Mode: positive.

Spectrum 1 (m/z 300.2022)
[63.0129 (2.3) 75.9802 (2.9) 76.0224 (3.0) 89.0599 (100.0)(C4H9O2+ (*CCOCCO)) 90.0632 (6.8) 91.8910 (4.7) 107.0704 (3.6) 109.8487 (2.9) 129.9518 (3.1) 133.0863 (51.7)(C6H13O3+ (*CCOCCOCCO)) 134.0896 (6.8) 176.9861 (3.2) 177.1125 (10.7) 182.8969 (3.3) 195.1230 (4.9)(C8H19O5+ (*OCCOCCOCCOCCO)) 222.7991 (3.2) 283.1755 (37.0)(C12H27O7+) 284.1792 (4.7)]
Annotation: [M+NH4]+ of C12H26O7: Hexaethylene glycol, OCCOCCOCCOCCOCCOCCO. Confidence 0.92. Eluted at 114 s.
Possible structures for C12H26O7 [M+NH4]+ (probability): 0.92 Hexaethylene glycol, OCCOCCOCCOCCOCCOCCO; 0.08 other

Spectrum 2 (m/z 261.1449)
[54.9728 (3.7) 80.9481 (8.2) 84.0446 (31.0)(C4H6NO+) 84.9599 (5.9) 86.0966 (100.0)(C5H12N+) 87.1000 (6.0) 90.9768 (5.0) 130.0503 (10.4)(C5H8NO3+) 132.1024 (63.7)(C6H14NO2+) 133.1059 (7.1) 142.0504 (5.9)(C6H8NO3+) 165.9963 (4.3) 198.1129 (13.0)(C10H16NO3+) 206.9691 (4.4) 220.1223 (4.2) 244.1186 (13.9)(C11H18NO5+) 251.2457 (4.3) 261.1450 (14.8)(C11H21N2O5+ precursor)]
Annotation: Level 2: gamma-Glutamylleucine | C11H20N2O5 | [M+H]+ | CC(C)CC(NC(=O)CCC(N)C(=O)O)C(=O)O A positional isomer or stereoisomer could give the same spectrum. Eluted at 71 s.

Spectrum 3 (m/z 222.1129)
[58.0657 (49.6)(C3H8N+) 59.0735 (3.6) 60.0813 (5.6)(C3H10N+) 79.0545 (3.6)(C6H7+) 90.9768 (2.3) 91.0545 (12.5)(C7H7+) 93.0701 (19.3)(C7H9+) 113.9640 (9.9) 118.0417 (2.6) 119.0495 (53.2)(C8H7O+) 120.0527 (5.0) 120.0811 (28.2)(C8H10N+) 121.0651 (9.6)(C8H9O+) 135.0445 (14.8)(C8H7O2+) 137.9646 (4.2) 141.9589 (10.5) 155.9749 (7.2) 156.9827 (5.2) 163.0394 (12.0)(C9H7O3+) 164.9211 (3.4) 165.0549 (21.8)(C9H9O3+) 166.0869 (14.4)(C9H12NO2+) 177.1028 (5.7) 177.9566 (6.1) 178.1231 (47.0)(C11H16NO+) 179.1266 (5.5) 200.9730 (6.5) 222.1129 (100.0)(C12H16NO3+ precursor)]
Annotation: The ion is C12H16NO3+. Confidence 1.00. Eluted at 59 s.

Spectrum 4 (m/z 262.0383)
[50.9374 (1.3) 53.9396 (1.5) 76.9847 (1.8) 80.9481 (5.4) 90.9768 (2.7) 108.0446 (57.5)(C6H6NO+) 109.0480 (4.5) 138.0547 (1.9) 140.0711 (12.0)(C7H10NO2+) 150.0552 (3.6) 167.0580 (5.1) 180.0943 (1.8) 182.0817 (100.0)(C9H12NO3+) 183.0850 (10.1) 203.2513 (2.0) 241.7899 (2.1) 262.0382 (10.5)(C9H12NO6S+ precursor)]
Annotation: Ion C9H12NO6S+, likely [M+H]+ of C9H11NO6S; structure open. Class: Organic sulfuric acids and derivatives. Confidence 0.99. Eluted at 54 s.
Possible structures for C9H11NO6S [M+H]+ (probability): 0.28 (4-acetamido-2-methoxyphenyl) hydrogen sulfate, COc1cc(NC(C)=O)ccc1OS(=O)(=O)O; 0.15 COc1ccc(NC(C)=O)cc1OS(=O)(=O)O (in silico); 0.57 other

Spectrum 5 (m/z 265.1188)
[83.0606 (4.7)(C4H7N2+) 84.0446 (17.5)(C4H6NO+) 85.0480 (1.2) 91.0544 (14.1)(C7H7+ benzyl/tropylium) 92.0577 (1.1) 101.0712 (2.9)(C4H9N2O+) 102.0551 (1.6)(C4H8NO2+) 128.9539 (1.3) 129.0662 (13.9)(C5H9N2O2+) 130.0503 (100.0)(C5H8NO3+ (*C(CCC(=N)O)C(=O)O)) 131.0536 (5.0) 136.0762 (16.2)(C8H10NO+ (*N=C(O)Cc1ccccc1)) 137.0795 (1.4) 147.0768 (10.4)(C5H11N2O3+) 148.0804 (1.2) 247.1083 (1.4)(C13H15N2O3+) 248.0920 (1.7)(C13H14NO4+) 265.1184 (1.6)(C13H17N2O4+ precursor)]
Annotation: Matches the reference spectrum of Phenylacetylglutamine. Formula C13H16N2O4, ion [M+H]+, structure N=C(O)CCC(N=C(O)Cc1ccccc1)C(=O)O. Compound class: Carboxylic acids and derivatives. Eluted at 122 s.

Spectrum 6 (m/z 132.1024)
[62.0061 (3.2) 70.0655 (13.9)(C4H8N+) 72.0811 (12.9)(C4H10N+) 72.9375 (33.6) 74.0240 (3.4) 86.0600 (3.9) 86.0966 (100.0)(C5H12N+) 88.0217 (5.2) 88.0758 (5.6)(C4H10NO+) 90.0551 (9.5)(C3H8NO2+) 90.9033 (8.4) 90.9478 (9.4) 91.0505 (7.4) 97.0077 (6.1) 99.0033 (4.2) 106.9922 (14.4) 113.9641 (18.9) 114.0917 (18.8)(C6H12NO+) 116.0710 (9.6)(C5H10NO2+) 122.0196 (7.6) 125.0029 (6.9) 132.1023 (9.7)(C6H14NO2+ precursor)]
Annotation: Ion C6H14NO2+, likely [M+H]+ of C6H13NO2; structure open. Class: Carboxylic acids and derivatives. Confidence 0.95. Eluted at 55 s.
Possible structures for C6H13NO2 [M+H]+ (probability): 0.28 Leucine, CC(C)CC(N)C(=O)O; 0.12 Isoleucine, CCC(C)C(N)C(=O)O; 0.05 Norleucine, CCCCC(N)C(=O)O; 0.55 other

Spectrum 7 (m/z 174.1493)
[51.9328 (3.0) 57.0704 (11.8)(C4H9+) 60.0561 (4.1) 70.0655 (6.8)(C4H8N+) 72.0811 (86.7)(C4H10N+) 86.0966 (5.1)(C5H12N+) 90.0916 (5.0)(C4H12NO+) 92.9497 (4.9) 94.9311 (4.5) 97.0077 (9.5) 100.1123 (28.7)(C6H14N+) 101.9708 (3.5) 106.9922 (14.1) 110.8990 (3.8) 117.1242 (3.7) 121.8406 (4.2) 125.0029 (25.0) 126.9556 (3.8) 128.1438 (18.4)(C8H18N+) 129.0913 (100.0)(C7H13O2+) 130.0948 (10.4) 132.9031 (5.9) 151.9377 (11.2) 158.0031 (10.2) 174.1492 (20.6)(C9H20NO2+ precursor)]
Annotation: Ion C9H20NO2+, likely [M+H]+ of C9H19NO2; structure open. Confidence 0.98. Eluted at 72 s.
Possible structures for C9H19NO2 [M+H]+ (probability): 0.09 2-(dimethylamino)ethyl 3-methylbutanoate, CC(C)CC(=O)OCCN(C)C; 0.05 2-(dimethylamino)ethyl 2-methylbutanoate, CCC(C)C(=O)OCCN(C)C; 0.04 2-(ethylamino)ethyl 3-methylbutanoate, CCNCCOC(=O)CC(C)C; 0.04 1-(dimethylamino)ethyl pentanoate, CCCCC(=O)OC(C)N(C)C; 0.78 other

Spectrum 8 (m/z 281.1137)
[70.0292 (6.5)(C3H4NO+) 82.9453 (5.0) 88.0395 (34.4)(C3H6NO2+) 91.0544 (8.3)(C7H7+ benzyl/tropylium) 103.9178 (3.8) 120.0812 (100.0)(C8H10N+ phenylalanine immonium) 121.0844 (12.5) 129.8489 (4.5) 144.9563 (3.9) 147.9110 (4.6) 166.0867 (82.8)(C9H12NO2+ (*NC(Cc1ccccc1)C(=O)O)) 167.0896 (7.2) 175.0873 (31.2)(C10H11N2O+) 182.0607 (7.2)(C12H8NO+) 200.0713 (36.2)(C12H10NO2+) 221.0926 (16.3)(C11H13N2O3+ (*C(N)C(=O)NC(Cc1ccccc1)C(=O)O)) 235.1084 (34.4)(C12H15N2O3+) 236.1111 (5.5) 245.0928 (5.0)(C13H13N2O3+) 246.0763 (22.6)(C13H12NO4+) 246.7939 (4.8) 263.1031 (10.0)(C13H15N2O4+) 281.1139 (9.3)(C13H17N2O5+ precursor)]
Annotation: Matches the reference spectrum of Asp-Phe. Formula C13H16N2O5, ion [M+H]+, structure NC(CC(=O)O)C(=O)NC(Cc1ccccc1)C(=O)O. Compound class: Carboxylic acids and derivatives. Eluted at 68 s.

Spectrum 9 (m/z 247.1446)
[60.0813 (58.7)(C3H10N+) 64.9778 (6.1) 84.9598 (6.0) 85.0286 (33.6) 118.9834 (4.5) 121.1328 (5.5) 124.0102 (4.6) 129.0379 (5.0) 144.0811 (6.7)(C10H10N+) 146.0605 (40.7)(C9H8NO+) 188.0711 (100.0)(C11H10NO2+) 189.0746 (14.4) 198.0252 (5.8) 199.9352 (5.2) 224.9277 (14.2) 247.1450 (5.2)(C14H19N2O2+ precursor)]
Annotation: Formula C14H18N2O2, ion [M+H]+. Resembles Hypaphorine (C[N+](C)(C)C(Cc1c[nH]c2ccccc12)C(=O)[O-]) but not peak for peak; possibly an isomer. Eluted at 107 s.

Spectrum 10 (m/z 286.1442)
[71.0184 (0.9) 80.1013 (1.1) 82.9452 (1.2) 96.1315 (1.0) 183.0800 (1.4)(C13H11O+) 199.0759 (11.2)(C13H11O2+) 200.0793 (2.0) 209.8721 (1.2) 213.0916 (2.4)(C14H13O2+) 220.2815 (1.0) 241.0863 (6.1)(C15H13O3+) 243.1020 (4.0)(C15H15O3+) 244.1060 (1.2) 257.1178 (2.6)(C16H17O3+) 286.1441 (100.0)(C17H20NO3+ precursor)]
Annotation: The ion is C17H20NO3+. Confidence 0.95. Eluted at 126 s.

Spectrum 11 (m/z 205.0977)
[118.0654 (7.0)(C8H8N+) 132.0812 (4.4)(C9H10N+) 142.0656 (1.1)(C10H8N+) 144.0812 (12.2)(C10H10N+) 145.0845 (1.1) 146.0604 (81.8)(C9H8NO+) 147.0637 (7.8) 159.0919 (7.8)(C10H11N2+) 160.0952 (1.1) 170.0604 (3.9)(C11H8NO+) 188.0712 (100.0)(C11H10NO2+) 189.0745 (12.7) 205.0975 (1.0)(C11H13N2O2+ precursor)]
Annotation: Putatively Tryptophan (C11H12N2O2, [M+H]+): NC(Cc1c[nH]c2ccccc12)C(=O)O Could also be O=C(O)CNCc1c[nH]c2ccccc12. (Organoheterocyclic compounds / Indoles and derivatives). Eluted at 63 s.

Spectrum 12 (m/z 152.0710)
[65.0391 (0.9) 68.9826 (0.8) 82.0140 (1.9) 84.0117 (1.0) 86.9929 (2.1) 92.0496 (1.0) 100.0246 (6.8) 101.0254 (2.1) 102.0221 (3.0) 105.0036 (2.9) 107.0013 (0.9) 110.0090 (2.6) 110.0604 (81.8)(C6H8NO+) 111.0098 (1.1) 111.0443 (2.2) 111.0636 (5.9) 112.0066 (1.1) 118.0352 (1.1) 128.0197 (15.2) 129.0201 (5.4) 130.0173 (6.4) 134.0604 (2.6) 146.0302 (1.0) 152.0710 (100.0)(C8H10NO2+ precursor)]
Annotation: [M+H]+ of C8H9NO2: Acetaminophen, CC(=O)Nc1ccc(O)cc1. Confidence 0.95. Eluted at 59 s.
Possible structures for C8H9NO2 [M+H]+ (probability): 0.95 Acetaminophen, CC(=O)Nc1ccc(O)cc1; 0.05 other

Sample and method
Organism: Homo sapiens
Instrument: Q Exactive
Material: serum
Data set: U19 T1000 Serum Untargeted Metabolomics
